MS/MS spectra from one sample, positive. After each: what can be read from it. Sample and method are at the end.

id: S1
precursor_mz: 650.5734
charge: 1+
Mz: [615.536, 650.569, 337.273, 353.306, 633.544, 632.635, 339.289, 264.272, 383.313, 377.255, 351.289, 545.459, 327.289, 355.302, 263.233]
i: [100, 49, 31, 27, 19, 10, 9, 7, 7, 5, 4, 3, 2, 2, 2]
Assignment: Fragments: 633.544 C40H73O5+, 615.536 C40H71O4+, 353.306 C22H41O3+, 337.273 C21H37O3+. C40H76NO5+; most likely C40H72O5 as [M+NH4]+. No structure assigned. Likely class: Glycerolipids. Confidence 0.98. RT = 7.9 min

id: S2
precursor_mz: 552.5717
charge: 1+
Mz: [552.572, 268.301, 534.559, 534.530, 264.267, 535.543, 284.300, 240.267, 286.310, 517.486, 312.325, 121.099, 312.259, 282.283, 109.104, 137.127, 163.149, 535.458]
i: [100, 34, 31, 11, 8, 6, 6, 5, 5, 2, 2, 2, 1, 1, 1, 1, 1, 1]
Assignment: C36H74NO2+; most likely C36H73NO2 as [M+H]+. No structure assigned. Confidence 0.94. RT = 7.9 min.
Candidates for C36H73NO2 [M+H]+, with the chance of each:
  N-[(2S,3R)-3-hydroxyoctadecan-2-yl]octadecanamide, CCCCCCCCCCCCCCCCCC(=O)NC(C)C(O)CCCCCCCCCCCCCCC 0.30
  N-(12-hydroxyoctadecyl)octadecanamide, CCCCCCCCCCCCCCCCCC(=O)NCCCCCCCCCCCC(O)CCCCCC 0.04
  something else 0.66

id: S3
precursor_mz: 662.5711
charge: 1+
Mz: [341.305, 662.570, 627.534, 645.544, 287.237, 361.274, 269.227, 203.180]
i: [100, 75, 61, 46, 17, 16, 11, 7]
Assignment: Head-group and chain ions give diacylglycerol: DG 18:0_20:4, C41H72O5, [M+NH4]+. RT = 8.0 min

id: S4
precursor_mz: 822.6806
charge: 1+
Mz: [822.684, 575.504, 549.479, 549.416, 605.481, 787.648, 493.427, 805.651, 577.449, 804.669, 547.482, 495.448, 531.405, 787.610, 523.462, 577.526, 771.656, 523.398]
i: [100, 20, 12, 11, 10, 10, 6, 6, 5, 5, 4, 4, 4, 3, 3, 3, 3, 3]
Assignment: Ion formula C49H92NO8+; adduct and structure open. Likely class: Glycerolipids. Confidence 0.98. RT = 8.1 min

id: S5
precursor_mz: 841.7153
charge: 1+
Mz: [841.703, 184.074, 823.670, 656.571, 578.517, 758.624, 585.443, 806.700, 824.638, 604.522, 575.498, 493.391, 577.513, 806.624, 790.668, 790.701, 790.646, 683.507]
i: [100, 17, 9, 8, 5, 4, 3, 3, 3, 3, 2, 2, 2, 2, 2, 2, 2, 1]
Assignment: SM 44:2;O2, C49H97N2O6P, [M+H]+; sphingomyelin by its class-specific fragments. RT = 8.1 min

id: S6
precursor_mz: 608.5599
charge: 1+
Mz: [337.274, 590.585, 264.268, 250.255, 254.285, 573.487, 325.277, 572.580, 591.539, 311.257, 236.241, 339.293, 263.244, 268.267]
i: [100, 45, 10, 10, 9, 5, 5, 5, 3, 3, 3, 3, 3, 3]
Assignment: Ion formula C38H74NO4+; adduct and structure open. Another ion of the same compound would help confirm this. Confidence 0.93. RT = 8.1 min

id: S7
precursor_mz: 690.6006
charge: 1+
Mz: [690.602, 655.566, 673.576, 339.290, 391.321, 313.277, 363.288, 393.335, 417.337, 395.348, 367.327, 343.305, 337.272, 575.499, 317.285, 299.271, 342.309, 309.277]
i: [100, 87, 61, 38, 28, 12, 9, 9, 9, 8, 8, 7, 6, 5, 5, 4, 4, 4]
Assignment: Assigned ions: 673.576 C43H77O5+, 655.566 C43H75O4+. diacylglycerol; DG 18:1_22:3; C43H76O5; [M+NH4]+. RT = 8.2 min

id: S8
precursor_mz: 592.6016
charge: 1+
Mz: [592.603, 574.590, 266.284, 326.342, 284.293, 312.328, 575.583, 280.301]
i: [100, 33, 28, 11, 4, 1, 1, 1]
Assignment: Assigned ions: 574.590 C39H76NO+, 326.342 C21H44NO+, 266.284 C18H36N+. Ion formula C39H78NO2+; adduct and structure open. Likely class: Sphingolipids. Confidence 1.00. RT = 8.2 min

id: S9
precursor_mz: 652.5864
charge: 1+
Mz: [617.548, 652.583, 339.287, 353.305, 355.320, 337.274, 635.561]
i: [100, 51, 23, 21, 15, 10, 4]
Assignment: Peaks explained: 617.548 C40H73O4+, 339.287 C21H39O3+. Fragments are those of a diacylglycerol. Mass fits DG 37:2, C40H74O5, as [M+NH4]+. RT = 8.3 min

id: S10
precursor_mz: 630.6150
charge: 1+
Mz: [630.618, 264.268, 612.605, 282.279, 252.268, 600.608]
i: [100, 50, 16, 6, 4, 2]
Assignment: Ion formula C42H80NO2+; adduct and structure open. Likely class: Sphingolipids. Confidence 1.00. RT = 8.4 min

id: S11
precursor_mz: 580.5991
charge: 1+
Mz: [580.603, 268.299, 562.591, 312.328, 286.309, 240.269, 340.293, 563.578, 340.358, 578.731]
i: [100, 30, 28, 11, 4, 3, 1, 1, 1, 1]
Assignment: C38H78NO2+; most likely C38H77NO2 as [M+H]+. No structure assigned. Confidence 0.99. RT = 8.4 min.
Candidates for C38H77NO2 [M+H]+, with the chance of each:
  N-[(2S,3R)-3-hydroxyoctadecan-2-yl]icosanamide, CCCCCCCCCCCCCCCCCCCC(=O)NC(C)C(O)CCCCCCCCCCCCCCC 0.29
  N-(1-hydroxyoctadecan-2-yl)icosanamide, CCCCCCCCCCCCCCCCCCCC(=O)NC(CO)CCCCCCCCCCCCCCCC 0.10
  something else 0.61

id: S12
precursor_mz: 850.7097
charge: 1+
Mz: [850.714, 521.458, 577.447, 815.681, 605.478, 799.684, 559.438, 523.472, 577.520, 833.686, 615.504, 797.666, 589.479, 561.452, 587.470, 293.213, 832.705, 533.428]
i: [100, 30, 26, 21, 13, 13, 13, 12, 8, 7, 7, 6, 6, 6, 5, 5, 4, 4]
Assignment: Main product ions: 815.681 C51H91O7+, 605.478 C37H65O6+, 577.447 C35H61O6+, 521.458 C33H61O4+. Ion formula C51H96NO8+; adduct and structure open. Likely class: Glycerolipids. Confidence 0.96. RT = 8.4 min

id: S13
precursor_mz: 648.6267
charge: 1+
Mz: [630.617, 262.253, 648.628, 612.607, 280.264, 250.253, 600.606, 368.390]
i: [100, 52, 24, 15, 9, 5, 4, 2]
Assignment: Ion formula C42H82NO3+; adduct and structure open. Likely class: Sphingolipids. Confidence 1.00. RT = 8.5 min

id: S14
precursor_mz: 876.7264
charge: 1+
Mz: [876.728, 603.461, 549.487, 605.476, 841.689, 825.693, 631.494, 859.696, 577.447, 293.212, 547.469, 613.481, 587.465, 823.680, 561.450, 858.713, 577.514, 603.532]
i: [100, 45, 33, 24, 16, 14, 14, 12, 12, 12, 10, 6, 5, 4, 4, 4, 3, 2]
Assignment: Fragment formulas: 631.494 C39H67O6+, 605.476 C37H65O6+, 603.461 C37H63O6+, 549.487 C35H65O4+. [M+NH4]+ of C53H94O8. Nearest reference: TG 50:4;O2; the fit is partial. (triacylglycerol). RT = 8.5 min

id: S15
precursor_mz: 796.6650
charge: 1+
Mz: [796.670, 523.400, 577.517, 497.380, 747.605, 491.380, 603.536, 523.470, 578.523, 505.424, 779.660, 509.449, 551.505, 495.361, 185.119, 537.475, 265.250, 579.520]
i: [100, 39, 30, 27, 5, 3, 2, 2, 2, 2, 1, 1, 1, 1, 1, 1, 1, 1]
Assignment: C47H90NO8+; most likely C47H86O8 as [M+NH4]+. No structure assigned. Likely class: Glycerolipids. Confidence 0.95. RT = 8.6 min.
Candidates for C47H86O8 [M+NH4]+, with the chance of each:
  CCCCCCCCC=CCCCCCCCC(=O)OCC(COC(=O)CCCCCCCCCCCCCCC)OC(=O)CCCCCCCC(=O)OC (in silico) 0.10
  CCCCCCCCC=CCCCCCCCC(=O)OC(COC(=O)CCCCCCCCCCCCCCC)COC(=O)CCCCCCCC(=O)OC (in silico) 0.08
  something else 0.82

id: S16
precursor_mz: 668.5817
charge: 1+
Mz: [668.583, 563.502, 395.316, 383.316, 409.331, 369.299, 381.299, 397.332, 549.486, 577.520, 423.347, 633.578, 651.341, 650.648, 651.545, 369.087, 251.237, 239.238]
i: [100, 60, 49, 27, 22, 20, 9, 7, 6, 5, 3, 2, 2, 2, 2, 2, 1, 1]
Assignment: Best ion formula, uncertain: C40H78NO6+. RT = 8.6 min

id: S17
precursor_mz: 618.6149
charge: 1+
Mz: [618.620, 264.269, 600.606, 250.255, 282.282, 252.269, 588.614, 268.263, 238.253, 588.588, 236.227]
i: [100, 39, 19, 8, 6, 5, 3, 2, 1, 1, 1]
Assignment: Ion formula C41H80NO2+; adduct and structure open. Likely class: Sphingolipids. Confidence 1.00. RT = 8.6 min

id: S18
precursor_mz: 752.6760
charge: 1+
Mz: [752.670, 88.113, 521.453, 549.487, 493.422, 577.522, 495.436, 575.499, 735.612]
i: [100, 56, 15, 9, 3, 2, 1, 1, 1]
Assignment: Ion formula C46H90NO6+; adduct and structure open. Likely class: Glycerolipids. Confidence 0.91. RT = 8.7 min

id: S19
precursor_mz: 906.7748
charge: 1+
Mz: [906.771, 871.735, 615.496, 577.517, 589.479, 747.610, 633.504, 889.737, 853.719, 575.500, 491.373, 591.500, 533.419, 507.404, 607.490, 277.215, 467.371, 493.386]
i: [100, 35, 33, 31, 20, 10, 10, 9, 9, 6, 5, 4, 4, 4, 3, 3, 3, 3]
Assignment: Ion formula C55H104NO8+; adduct and structure open. Likely class: Glycerolipids. Confidence 0.98. RT = 8.7 min

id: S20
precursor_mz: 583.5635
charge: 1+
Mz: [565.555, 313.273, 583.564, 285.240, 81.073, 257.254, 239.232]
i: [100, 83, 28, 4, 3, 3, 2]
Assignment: Assigned ions: 565.555 C37H73O3+, 313.273 C19H37O3+. Ion formula C37H75O4+; adduct and structure open. Likely class: Glycerolipids. Confidence 1.00. RT = 8.8 min

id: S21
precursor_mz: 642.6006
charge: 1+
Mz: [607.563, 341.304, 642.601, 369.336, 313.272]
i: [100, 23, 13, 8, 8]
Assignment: [M+NH4]+ of DG 36:0, C39H76O5 (rule-based lipid annotation). RT = 8.8 min

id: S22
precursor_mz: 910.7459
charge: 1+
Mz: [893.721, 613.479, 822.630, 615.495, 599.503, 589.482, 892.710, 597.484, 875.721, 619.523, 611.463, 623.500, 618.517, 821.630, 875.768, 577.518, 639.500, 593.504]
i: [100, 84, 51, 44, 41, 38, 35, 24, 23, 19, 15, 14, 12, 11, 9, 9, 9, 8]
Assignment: Ion formula C55H101NNaO7+; adduct and structure open. Another ion of the same compound would help confirm this. Confidence 0.97. RT = 8.9 min

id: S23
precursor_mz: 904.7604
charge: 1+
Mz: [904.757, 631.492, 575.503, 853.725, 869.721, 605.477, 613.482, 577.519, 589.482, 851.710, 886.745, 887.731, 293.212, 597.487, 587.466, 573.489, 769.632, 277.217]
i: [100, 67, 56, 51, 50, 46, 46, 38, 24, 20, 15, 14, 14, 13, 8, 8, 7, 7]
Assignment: Ion formula C55H102NO8+; adduct and structure open. Likely class: Glycerolipids. Confidence 0.99. RT = 8.9 min

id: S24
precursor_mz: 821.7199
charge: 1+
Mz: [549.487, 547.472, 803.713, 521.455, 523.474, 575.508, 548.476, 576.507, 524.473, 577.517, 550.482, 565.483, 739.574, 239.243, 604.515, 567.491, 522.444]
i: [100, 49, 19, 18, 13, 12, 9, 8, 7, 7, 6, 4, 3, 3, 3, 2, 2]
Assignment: Ion formula C51H97O7+; adduct and structure open. Likely class: Glycerolipids. Confidence 0.94. RT = 9.0 min

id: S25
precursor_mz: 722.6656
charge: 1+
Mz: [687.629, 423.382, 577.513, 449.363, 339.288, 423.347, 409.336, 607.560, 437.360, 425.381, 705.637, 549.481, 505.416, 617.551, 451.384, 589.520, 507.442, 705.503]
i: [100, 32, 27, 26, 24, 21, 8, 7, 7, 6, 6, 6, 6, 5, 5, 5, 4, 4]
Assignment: Main product ions: 705.637 C45H85O5+, 687.629 C45H83O4+, 437.360 C27H49O4+, 423.382 C27H51O3+, 423.347 C26H47O4+, 339.288 C21H39O3+. [M+NH4]+ of DG 18:1_24:1, C45H84O5 (rule-based lipid annotation). RT = 9.2 min

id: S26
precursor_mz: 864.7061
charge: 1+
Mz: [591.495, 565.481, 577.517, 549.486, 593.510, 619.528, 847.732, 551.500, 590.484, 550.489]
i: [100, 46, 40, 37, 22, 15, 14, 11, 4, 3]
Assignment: Fragment formulas: 591.495 C37H67O5+, 577.517 C37H69O4+, 565.481 C35H65O5+. Best ion formula, uncertain: C55H94NO6+. RT = 9.4 min

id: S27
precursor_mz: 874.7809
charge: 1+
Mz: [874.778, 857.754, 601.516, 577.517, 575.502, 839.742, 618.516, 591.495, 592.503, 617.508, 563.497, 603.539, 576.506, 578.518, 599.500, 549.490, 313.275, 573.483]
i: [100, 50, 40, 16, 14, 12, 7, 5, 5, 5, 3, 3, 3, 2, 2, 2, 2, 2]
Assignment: Precursor ion composition C55H104NO6+; no structure assigned. RT = 9.4 min

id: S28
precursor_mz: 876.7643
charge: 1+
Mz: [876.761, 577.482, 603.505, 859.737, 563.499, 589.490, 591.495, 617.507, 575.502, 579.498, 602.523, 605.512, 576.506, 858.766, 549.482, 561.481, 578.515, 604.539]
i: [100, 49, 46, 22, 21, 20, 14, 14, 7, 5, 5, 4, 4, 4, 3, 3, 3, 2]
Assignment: Ion formula C54H102NO7+; adduct and structure open. Likely class: Glycerolipids. Confidence 0.95. RT = 9.4 min

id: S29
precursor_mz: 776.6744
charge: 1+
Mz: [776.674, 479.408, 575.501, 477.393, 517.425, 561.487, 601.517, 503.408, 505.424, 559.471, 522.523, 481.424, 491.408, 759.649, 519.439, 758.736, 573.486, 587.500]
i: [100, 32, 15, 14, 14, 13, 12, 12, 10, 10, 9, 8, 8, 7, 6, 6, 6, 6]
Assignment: Ion formula C48H90NO6+; adduct and structure open. Likely class: Glycerolipids. Confidence 0.99. RT = 9.4 min

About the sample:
Species: Homo sapiens
Material: white adipose tissue
Method: positive ion mode
Dose: 1 uM
Time: 7 days
Title: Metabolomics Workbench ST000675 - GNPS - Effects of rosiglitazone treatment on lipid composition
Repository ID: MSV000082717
